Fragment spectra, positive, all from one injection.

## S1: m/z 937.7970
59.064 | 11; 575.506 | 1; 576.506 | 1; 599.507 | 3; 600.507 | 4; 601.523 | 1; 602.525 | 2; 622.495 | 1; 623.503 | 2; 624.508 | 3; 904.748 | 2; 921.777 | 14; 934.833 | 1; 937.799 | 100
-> Composition C59H105N2O6+; not identified further. This ion alone may not settle the call. Retention 600 s.
Annotated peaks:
937.799: C59H105N2O6+ (precursor)
921.777: C59H103NO6+•
904.748: C59H100O6+•
623.503: C41H67O4+
599.507: C39H67O4+
575.506: C37H67O4+

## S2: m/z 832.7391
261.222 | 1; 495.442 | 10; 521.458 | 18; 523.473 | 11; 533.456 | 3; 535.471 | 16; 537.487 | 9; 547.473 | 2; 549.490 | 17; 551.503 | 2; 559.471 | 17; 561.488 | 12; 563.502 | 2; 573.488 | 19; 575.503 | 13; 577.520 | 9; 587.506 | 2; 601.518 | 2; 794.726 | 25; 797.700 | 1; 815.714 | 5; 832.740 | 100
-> Composition C52H98NO6+; not identified further. Retention 602 s.
Annotated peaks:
832.740: C52H98NO6+ (precursor)
815.714: C52H95O6+ (NH3 lost)
797.700: C52H93O5+ (H2O + NH3 lost)
794.726: C49H96NO6+ (C3H2 lost)
601.518: C39H69O4+
587.506: C38H67O4+
577.520: C37H69O4+
575.503: C37H67O4+
573.488: C37H65O4+
563.502: C36H67O4+
561.488: C36H65O4+
559.471: C36H63O4+
551.503: C35H67O4+
549.490: C35H65O4+
547.473: C35H63O4+
537.487: C34H65O4+
535.471: C34H63O4+
533.456: C34H61O4+
523.473: C33H63O4+
521.458: C33H61O4+
495.442: C31H59O4+
261.222: C18H29O+

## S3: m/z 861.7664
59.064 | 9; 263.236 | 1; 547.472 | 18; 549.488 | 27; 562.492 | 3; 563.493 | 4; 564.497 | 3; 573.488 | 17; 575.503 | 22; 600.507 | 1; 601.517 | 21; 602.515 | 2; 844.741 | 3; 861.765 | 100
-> Composition C53H101N2O6+; not identified further. This ion alone may not settle the call. Retention 604 s.
Annotated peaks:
861.765: C53H101N2O6+ (precursor)
844.741: C53H98NO6+ (NH3 lost)
602.515: C38H68NO4+
575.503: C37H67O4+
573.488: C37H65O4+
564.497: C35H66NO4+
563.493: C35H65NO4+•
549.488: C35H65O4+
547.472: C35H63O4+
263.236: C18H31O+

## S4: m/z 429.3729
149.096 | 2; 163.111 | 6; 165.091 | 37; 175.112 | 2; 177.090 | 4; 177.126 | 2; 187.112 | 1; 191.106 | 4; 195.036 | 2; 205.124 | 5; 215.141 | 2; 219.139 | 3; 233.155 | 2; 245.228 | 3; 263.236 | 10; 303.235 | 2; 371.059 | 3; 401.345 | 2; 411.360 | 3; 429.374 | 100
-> Composition C29H49O2+; not identified further. Retention 609 s.
Annotated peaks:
429.374: C29H49O2+ (precursor)
411.360: C29H47O+ (H2O lost)
263.236: C18H31O+ (C11H18O lost)
245.228: C18H29+ (C11H20O2 lost)
233.155: C15H21O2+ (C14H28 lost)
219.139: C14H19O2+
191.106: C12H15O2+
187.112: C13H15O+
177.090: C11H13O2+
175.112: C12H15O+
165.091: C10H13O2+
163.111: C11H15O+
149.096: C10H13O+

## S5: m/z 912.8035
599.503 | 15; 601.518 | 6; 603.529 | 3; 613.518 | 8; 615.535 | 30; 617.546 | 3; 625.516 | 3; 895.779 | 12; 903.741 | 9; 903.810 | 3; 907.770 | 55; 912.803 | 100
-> [M+NH4]+ of TG 55:5, C58H102O6 (rule-based lipid annotation). Only the total of carbons and double bonds is known. Retention 620 s.
Annotated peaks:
912.803: C58H106NO6+ (precursor)
895.779: C58H103O6+ (NH3 lost)
615.535: C40H71O4+
613.518: C40H69O4+
601.518: C39H69O4+
599.503: C39H67O4+

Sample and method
Species: Rattus norvegicus
Preparation in this study: Lipid extraction from supraspinatus muscle.
Material: supraspinatus muscle
Time: 0 days after surgery
Health: rotator cuff tear
Setting: right shoulder
Project: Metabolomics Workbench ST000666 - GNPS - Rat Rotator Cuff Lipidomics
